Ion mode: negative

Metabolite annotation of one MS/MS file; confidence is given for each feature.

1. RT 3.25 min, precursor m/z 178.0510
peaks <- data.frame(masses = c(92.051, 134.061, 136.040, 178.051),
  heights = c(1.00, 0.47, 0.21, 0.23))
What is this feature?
C9H8NO3-; most likely C9H9NO3 as [M-H]-. No structure assigned.
Peak formulas, by exact mass: 92.051 = C6H6N- (C3H2O3 lost) | 134.061 = C8H8NO- (CO2 lost) | 136.040 = C7H6NO2- (C2H2O lost) | 178.051 = C9H8NO3- (precursor)
Ranked candidates for C9H9NO3 [M-H]-: N-Acetylanthranilic acid, CC(=O)Nc1ccccc1C(=O)O, p=0.46 | 4-Acetamidobenzoic acid, CC(=O)Nc1ccc(C(=O)O)cc1, p=0.19 | none of these, p=0.35

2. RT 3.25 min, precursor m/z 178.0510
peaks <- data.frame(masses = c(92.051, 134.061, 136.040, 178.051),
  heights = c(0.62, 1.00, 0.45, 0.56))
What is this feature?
C9H8NO3-; most likely C9H9NO3 as [M-H]-. No structure assigned.
Peak formulas, by exact mass: 92.051 = C6H6N- (C3H2O3 lost) | 134.061 = C8H8NO- (CO2 lost) | 136.040 = C7H6NO2- (C2H2O lost) | 178.051 = C9H8NO3- (precursor)
Ranked candidates for C9H9NO3 [M-H]-: N-Acetylanthranilic acid, CC(=O)Nc1ccccc1C(=O)O, p=0.46 | 4-Acetamidobenzoic acid, CC(=O)Nc1ccc(C(=O)O)cc1, p=0.19 | none of these, p=0.35

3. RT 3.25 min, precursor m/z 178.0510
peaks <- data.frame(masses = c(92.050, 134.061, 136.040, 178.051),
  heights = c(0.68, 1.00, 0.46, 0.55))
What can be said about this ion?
C9H8NO3-; most likely C9H9NO3 as [M-H]-. No structure assigned.
Peak formulas, by exact mass: 92.050 = C6H6N- (C3H2O3 lost) | 134.061 = C8H8NO- (CO2 lost) | 136.040 = C7H6NO2- (C2H2O lost) | 178.051 = C9H8NO3- (precursor)
Ranked candidates for C9H9NO3 [M-H]-: N-Acetylanthranilic acid, CC(=O)Nc1ccccc1C(=O)O, p=0.46 | 4-Acetamidobenzoic acid, CC(=O)Nc1ccc(C(=O)O)cc1, p=0.19 | none of these, p=0.35

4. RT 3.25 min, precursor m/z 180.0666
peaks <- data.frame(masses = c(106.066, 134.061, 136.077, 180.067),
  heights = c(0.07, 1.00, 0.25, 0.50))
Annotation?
Composition C9H10NO3-; not identified further.
Peak formulas, by exact mass: 106.066 = C7H8N- (C2H2O3 lost) | 134.061 = C8H8NO- (CH2O2 lost) | 136.077 = C8H10NO- (CO2 lost) | 180.067 = C9H10NO3- (precursor)

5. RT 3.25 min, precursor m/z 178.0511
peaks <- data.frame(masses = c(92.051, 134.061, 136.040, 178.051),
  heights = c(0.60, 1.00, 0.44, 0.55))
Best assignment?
C9H8NO3-; most likely C9H9NO3 as [M-H]-. No structure assigned.
Peak formulas, by exact mass: 92.051 = C6H6N- (C3H2O3 lost) | 134.061 = C8H8NO- (CO2 lost) | 136.040 = C7H6NO2- (C2H2O lost) | 178.051 = C9H8NO3- (precursor)
Ranked candidates for C9H9NO3 [M-H]-: N-Acetylanthranilic acid, CC(=O)Nc1ccccc1C(=O)O, p=0.46 | 4-Acetamidobenzoic acid, CC(=O)Nc1ccc(C(=O)O)cc1, p=0.19 | none of these, p=0.35

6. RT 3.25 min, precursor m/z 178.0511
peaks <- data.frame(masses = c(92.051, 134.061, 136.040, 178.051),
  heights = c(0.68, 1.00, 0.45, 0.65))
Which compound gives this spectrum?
C9H8NO3-; most likely C9H9NO3 as [M-H]-. No structure assigned.
Peak formulas, by exact mass: 92.051 = C6H6N- (C3H2O3 lost) | 134.061 = C8H8NO- (CO2 lost) | 136.040 = C7H6NO2- (C2H2O lost) | 178.051 = C9H8NO3- (precursor)
Ranked candidates for C9H9NO3 [M-H]-: N-Acetylanthranilic acid, CC(=O)Nc1ccccc1C(=O)O, p=0.46 | 4-Acetamidobenzoic acid, CC(=O)Nc1ccc(C(=O)O)cc1, p=0.19 | none of these, p=0.35

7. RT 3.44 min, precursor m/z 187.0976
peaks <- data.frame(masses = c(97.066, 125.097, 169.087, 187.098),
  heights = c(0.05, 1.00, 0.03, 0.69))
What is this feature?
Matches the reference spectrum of Azelaic acid. Formula C9H16O4, ion [M-H]-, structure O=C(O)CCCCCCCC(=O)O. In shorthand, FA 9:1;O2. Class: Lipids and lipid-like molecules / Fatty Acyls.
Peak formulas, by exact mass: 97.066 = C6H9O- (C3H6O3 lost) | 125.097 = C8H13O- (CH2O3 lost) | 169.087 = C9H13O3- (H2O lost) | 187.098 = C9H15O4- (precursor)

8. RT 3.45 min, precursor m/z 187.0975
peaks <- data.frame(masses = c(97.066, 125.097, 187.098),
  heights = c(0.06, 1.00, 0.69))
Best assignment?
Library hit: Azelaic acid; C9H16O4; [M-H]-; O=C(O)CCCCCCCC(=O)O.
Peak formulas, by exact mass: 97.066 = C6H9O- (C3H6O3 lost) | 125.097 = C8H13O- (CH2O3 lost) | 187.098 = C9H15O4- (precursor)

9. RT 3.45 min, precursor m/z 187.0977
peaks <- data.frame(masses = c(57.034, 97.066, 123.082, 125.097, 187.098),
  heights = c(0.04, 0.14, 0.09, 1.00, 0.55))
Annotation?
Neutral formula C9H16O4 ([M-H]-); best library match Azelaic acid, SMILES O=C(O)CCCCCCCC(=O)O. (Lipids and lipid-like molecules > Fatty Acyls).
Peak formulas, by exact mass: 57.034 = C3H5O- | 97.066 = C6H9O- (C3H6O3 lost) | 123.082 = C8H11O- (CH2O2 + H2O lost) | 125.097 = C8H13O- (CH2O3 lost) | 187.098 = C9H15O4- (precursor)

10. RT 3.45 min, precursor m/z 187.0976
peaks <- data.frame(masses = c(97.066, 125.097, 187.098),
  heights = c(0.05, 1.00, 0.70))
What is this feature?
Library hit: Azelaic acid; C9H16O4; [M-H]-; C(=O)(O)CCCCCCCC(=O)O. Lipid shorthand: FA 9:1;O2. Belongs to Fatty Acyls.
Peak formulas, by exact mass: 97.066 = C6H9O- (C3H6O3 lost) | 125.097 = C8H13O- (CH2O3 lost) | 187.098 = C9H15O4- (precursor)

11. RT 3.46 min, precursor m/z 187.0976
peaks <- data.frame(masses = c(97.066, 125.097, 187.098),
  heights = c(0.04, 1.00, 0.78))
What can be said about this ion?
C9H16O4, seen as [M-H]-. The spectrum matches Azelaic acid, O=C(O)CCCCCCCC(=O)O (MSI level 2). Shorthand FA 9:1;O2.
Peak formulas, by exact mass: 97.066 = C6H9O- (C3H6O3 lost) | 125.097 = C8H13O- (CH2O3 lost) | 187.098 = C9H15O4- (precursor)

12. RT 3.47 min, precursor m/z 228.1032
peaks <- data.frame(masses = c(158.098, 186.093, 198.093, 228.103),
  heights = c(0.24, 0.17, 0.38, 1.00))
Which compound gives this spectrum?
C14H14NO2-; most likely C14H15NO2 as [M-H]-. No structure assigned.
Peak formulas, by exact mass: 158.098 = C11H12N- (C3H2O2 lost) | 186.093 = C12H12NO- (C2H2O lost) | 198.093 = C13H12NO- (CH2O lost) | 228.103 = C14H14NO2- (precursor)

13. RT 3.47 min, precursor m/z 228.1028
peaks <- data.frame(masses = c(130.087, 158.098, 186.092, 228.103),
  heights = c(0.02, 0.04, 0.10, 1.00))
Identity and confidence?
C14H14NO2-; most likely C14H15NO2 as [M-H]-. No structure assigned.
Peak formulas, by exact mass: 158.098 = C11H12N- (C3H2O2 lost) | 186.092 = C12H12NO- (C2H2O lost) | 228.103 = C14H14NO2- (precursor)

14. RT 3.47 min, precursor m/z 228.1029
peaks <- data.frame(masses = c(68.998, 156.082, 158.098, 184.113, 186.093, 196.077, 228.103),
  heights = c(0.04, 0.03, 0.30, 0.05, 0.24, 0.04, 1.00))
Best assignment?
C14H14NO2-; most likely C14H15NO2 as [M-H]-. No structure assigned.
Peak formulas, by exact mass: 68.998 = C3HO2- | 156.082 = C11H10N- (C3H4O2 lost) | 158.098 = C11H12N- (C3H2O2 lost) | 184.113 = C13H14N- (CO2 lost) | 186.093 = C12H12NO- (C2H2O lost) | 196.077 = C13H10NO- (CH4O lost) | 228.103 = C14H14NO2- (precursor)

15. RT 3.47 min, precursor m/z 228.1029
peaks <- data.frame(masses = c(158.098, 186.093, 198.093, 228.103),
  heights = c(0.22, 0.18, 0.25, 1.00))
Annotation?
C14H14NO2-; most likely C14H15NO2 as [M-H]-. No structure assigned.
Peak formulas, by exact mass: 158.098 = C11H12N- (C3H2O2 lost) | 186.093 = C12H12NO- (C2H2O lost) | 198.093 = C13H12NO- (CH2O lost) | 228.103 = C14H14NO2- (precursor)

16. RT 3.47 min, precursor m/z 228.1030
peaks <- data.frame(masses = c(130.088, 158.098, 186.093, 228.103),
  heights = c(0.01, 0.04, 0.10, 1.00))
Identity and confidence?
C14H14NO2-; most likely C14H15NO2 as [M-H]-. No structure assigned.
Peak formulas, by exact mass: 158.098 = C11H12N- (C3H2O2 lost) | 186.093 = C12H12NO- (C2H2O lost) | 228.103 = C14H14NO2- (precursor)

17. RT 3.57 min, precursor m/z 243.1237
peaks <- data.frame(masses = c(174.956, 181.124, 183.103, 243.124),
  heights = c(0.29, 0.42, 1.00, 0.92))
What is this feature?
Composition C12H19O5-; not identified further. Class: Hydroxy acids and derivatives.
Peak formulas, by exact mass: 181.124 = C11H17O2- (CH2O3 lost) | 183.103 = C10H15O3- (C2H4O2 lost) | 243.124 = C12H19O5- (precursor)

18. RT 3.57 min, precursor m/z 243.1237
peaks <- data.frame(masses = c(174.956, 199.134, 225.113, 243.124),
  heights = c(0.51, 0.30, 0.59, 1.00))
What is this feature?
C12H19O5-; most likely C12H20O5 as [M-H]-. No structure assigned.
Peak formulas, by exact mass: 199.134 = C11H19O3- (CO2 lost) | 225.113 = C12H17O4- (H2O lost) | 243.124 = C12H19O5- (precursor)

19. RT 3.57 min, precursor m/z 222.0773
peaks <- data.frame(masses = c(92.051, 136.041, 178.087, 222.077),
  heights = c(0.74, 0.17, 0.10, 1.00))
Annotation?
C11H12NO4-; most likely C11H13NO4 as [M-H]-. No structure assigned.
Peak formulas, by exact mass: 92.051 = C6H6N- | 136.041 = C7H6NO2- (C4H6O2 lost) | 178.087 = C10H12NO2- (CO2 lost) | 222.077 = C11H12NO4- (precursor)

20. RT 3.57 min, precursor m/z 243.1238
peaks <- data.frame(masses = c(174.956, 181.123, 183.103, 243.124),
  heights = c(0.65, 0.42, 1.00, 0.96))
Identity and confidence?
Composition C12H19O5-; not identified further. Class: Hydroxy acids and derivatives.
Peak formulas, by exact mass: 181.123 = C11H17O2- (CH2O3 lost) | 183.103 = C10H15O3- (C2H4O2 lost) | 243.124 = C12H19O5- (precursor)

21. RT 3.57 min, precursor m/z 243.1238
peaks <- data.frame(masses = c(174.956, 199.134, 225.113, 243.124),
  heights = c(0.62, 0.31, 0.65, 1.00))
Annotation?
C12H19O5-; most likely C12H20O5 as [M-H]-. No structure assigned.
Peak formulas, by exact mass: 199.134 = C11H19O3- (CO2 lost) | 225.113 = C12H17O4- (H2O lost) | 243.124 = C12H19O5- (precursor)

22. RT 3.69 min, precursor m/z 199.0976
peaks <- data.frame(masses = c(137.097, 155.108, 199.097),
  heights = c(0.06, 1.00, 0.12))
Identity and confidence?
C10H15O4-; most likely C10H16O4 as [M-H]-. No structure assigned.
Peak formulas, by exact mass: 137.097 = C9H13O- (CH2O3 lost) | 155.108 = C9H15O2- (CO2 lost) | 199.097 = C10H15O4- (precursor)
Ranked candidates for C10H16O4 [M-H]-: 2,7-dimethyloct-4-enedioic acid, CC(CC=CCC(C)C(=O)O)C(=O)O, p=0.11 | 2,6R-Dimethyl-2E-octen-1,8-dioic acid, CC(=CCCC(C)CC(=O)O)C(=O)O, p=0.07 | none of these, p=0.82
